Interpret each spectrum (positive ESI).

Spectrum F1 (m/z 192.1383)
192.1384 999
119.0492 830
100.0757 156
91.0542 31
[M+H]+ of C12H17NO: DEET, CCN(CC)C(=O)c1cccc(C)c1. Likely class: Benzene and substituted derivatives. (p = 0.94). Elutes at 7.5 min.
Fragment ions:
192.1384 C12H18NO+ (precursor)
119.0492 C8H7O+ (*C(=O)c1cccc(C)c1)
100.0757 C5H10NO+ (*C(=O)N(CC)CC)
Possible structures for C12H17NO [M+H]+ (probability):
DEET, CCN(CC)C(=O)c1cccc(C)c1 94%
not listed 6%

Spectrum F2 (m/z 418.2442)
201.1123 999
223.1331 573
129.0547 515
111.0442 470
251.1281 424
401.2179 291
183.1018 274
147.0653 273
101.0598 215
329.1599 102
Ion formula C20H36NO8+; adduct and structure open. (p = 1.00). Elutes at 7.5 min.
Fragment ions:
401.2179 C20H33O8+ loss of NH3
329.1599 C16H25O7+ loss of C4H11NO
223.1331 C13H19O3+
201.1123 C10H17O4+
183.1018 C10H15O3+
147.0653 C6H11O4+
129.0547 C6H9O3+
111.0442 C6H7O2+
101.0598 C5H9O2+

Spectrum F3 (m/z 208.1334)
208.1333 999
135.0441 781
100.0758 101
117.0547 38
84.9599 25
Ion formula C12H18NO2+; adduct and structure open. (p = 1.00). Elutes at 7.5 min.
Fragment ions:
208.1333 C12H18NO2+ (precursor)
135.0441 C8H7O2+ loss of C4H11N
100.0758 C5H10NO+

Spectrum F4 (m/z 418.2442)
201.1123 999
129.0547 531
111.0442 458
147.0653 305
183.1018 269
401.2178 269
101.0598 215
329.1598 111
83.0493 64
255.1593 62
Ion formula C20H36NO8+; adduct and structure open. (p = 1.00). Elutes at 7.6 min.
Fragment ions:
401.2178 C20H33O8+ loss of NH3
329.1598 C16H25O7+ loss of C4H11NO
255.1593 C14H23O4+
201.1123 C10H17O4+
183.1018 C10H15O3+
147.0653 C6H11O4+
129.0547 C6H9O3+
111.0442 C6H7O2+
101.0598 C5H9O2+
83.0493 C5H7O+

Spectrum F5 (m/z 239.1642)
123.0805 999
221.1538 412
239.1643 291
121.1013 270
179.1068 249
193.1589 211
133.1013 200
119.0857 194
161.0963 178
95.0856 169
Ion C14H23O3+, likely [M+H]+ of C14H22O3; structure open. (p = 0.88). Elutes at 7.4 min.
Fragment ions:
239.1643 C14H23O3+ (precursor)
221.1538 C14H21O2+ loss of H2O
193.1589 C13H21O+ loss of CH2O2
179.1068 C11H15O2+ loss of C3H8O
161.0963 C11H13O+ loss of C3H10O2
133.1013 C10H13+
123.0805 C8H11O+
121.1013 C9H13+
119.0857 C9H11+
95.0856 C7H11+

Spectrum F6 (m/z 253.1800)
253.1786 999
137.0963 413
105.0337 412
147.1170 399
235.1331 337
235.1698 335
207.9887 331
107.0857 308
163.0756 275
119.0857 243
Ion C15H25O3+, likely [M+H]+ of C15H24O3; structure open. (p = 0.84). Elutes at 7.4 min.
Fragment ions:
253.1786 C15H25O3+ (precursor)
235.1698 C15H23O2+ loss of H2O
147.1170 C11H15+
137.0963 C9H13O+
119.0857 C9H11+
107.0857 C8H11+
105.0337 C7H5O+

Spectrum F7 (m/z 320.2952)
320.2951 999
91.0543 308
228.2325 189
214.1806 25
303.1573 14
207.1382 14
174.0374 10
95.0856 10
Ion formula C21H38NO+; adduct and structure open. Likely class: Benzene and substituted derivatives. (p = 1.00). Elutes at 7.5 min.
Fragment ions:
320.2951 C21H38NO+ (precursor)
228.2325 C14H30NO+ loss of C7H8
91.0543 C7H7+
Possible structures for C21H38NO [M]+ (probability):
benzyl-(2-hydroxydodecyl)-dimethylazanium, CCCCCCCCCCC(O)C[N+](C)(C)Cc1ccccc1 18%
benzyl-(12-hydroxydodecyl)-dimethylazanium, C[N+](C)(CCCCCCCCCCCCO)Cc1ccccc1 12%
benzyl-(11-hydroxydodecyl)-dimethylazanium, CC(O)CCCCCCCCCC[N+](C)(C)Cc1ccccc1 5%
not listed 65%

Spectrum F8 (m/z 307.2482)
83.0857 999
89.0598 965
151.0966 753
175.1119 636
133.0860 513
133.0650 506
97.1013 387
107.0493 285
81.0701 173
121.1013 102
Ion C16H35O5+, likely [M+H]+ of C16H34O5; structure open. (p = 0.96). Elutes at 7.5 min.
Fragment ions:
151.0966 C6H15O4+
133.0860 C6H13O3+
121.1013 C9H13+
107.0493 C7H7O+
97.1013 C7H13+
89.0598 C4H9O2+
83.0857 C6H11+
81.0701 C6H9+
Possible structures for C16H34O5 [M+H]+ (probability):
10-[2-[2-(2-hydroxyethoxy)ethoxy]ethoxy]decan-1-ol, OCCCCCCCCCCOCCOCCOCCO (in silico) 10%
not listed 90%

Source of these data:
Source given for the study: environmental samples
Mass spectrometer: Q Exactive
Study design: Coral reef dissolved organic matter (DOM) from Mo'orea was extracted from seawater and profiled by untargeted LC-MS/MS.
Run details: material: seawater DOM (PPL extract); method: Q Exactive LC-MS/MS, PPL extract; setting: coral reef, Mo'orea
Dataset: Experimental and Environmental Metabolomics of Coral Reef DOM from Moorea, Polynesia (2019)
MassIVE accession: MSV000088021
